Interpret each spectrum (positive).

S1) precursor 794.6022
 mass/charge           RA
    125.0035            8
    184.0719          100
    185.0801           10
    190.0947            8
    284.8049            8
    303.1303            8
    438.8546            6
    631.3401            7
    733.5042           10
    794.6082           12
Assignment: [M+H]+ of PC O-38:5, C46H84NO7P (rule-based lipid annotation). Retention 557 s.
Peak assignments: 185.0801 C9H13O4+; 794.6082 C46H85NO7P+ (precursor)

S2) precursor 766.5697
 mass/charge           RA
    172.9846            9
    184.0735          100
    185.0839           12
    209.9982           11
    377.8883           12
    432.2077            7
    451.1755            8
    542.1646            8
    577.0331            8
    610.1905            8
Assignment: [M+H]+ of PC O-36:5, C44H80NO7P (rule-based lipid annotation). Sum composition; the individual chains are not resolved. Retention 438 s.
Peak assignments: 172.9846 C2H6O7P+; 184.0735 C5H15NO4P+

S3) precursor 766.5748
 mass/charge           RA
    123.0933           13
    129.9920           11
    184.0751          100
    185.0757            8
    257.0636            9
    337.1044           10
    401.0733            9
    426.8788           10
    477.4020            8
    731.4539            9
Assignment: [M+H]+ of PC O-36:5, C44H80NO7P (rule-based lipid annotation). Retention 473 s.

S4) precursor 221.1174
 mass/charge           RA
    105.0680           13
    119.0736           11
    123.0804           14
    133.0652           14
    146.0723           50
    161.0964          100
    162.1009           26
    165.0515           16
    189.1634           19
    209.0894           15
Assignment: Ion formula C13H17O3+; adduct and structure open. Estimated probability 0.93. Retention 376 s.
Peak assignments: 123.0804 C8H11O+ (C5H6O2 lost); 133.0652 C9H9O+ (C4H8O2 lost); 161.0964 C11H13O+ (C2H4O2 lost)

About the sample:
Source: Oculina patagonica
Instrument: maXis
Material: coral tissue
Method: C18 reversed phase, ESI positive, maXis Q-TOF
Setting: 20 °C
Treatment: V. mediterranei alone in membrane
Study: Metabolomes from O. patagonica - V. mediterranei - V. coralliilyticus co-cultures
Keywords: Coral, vibrio, Coral bleaching
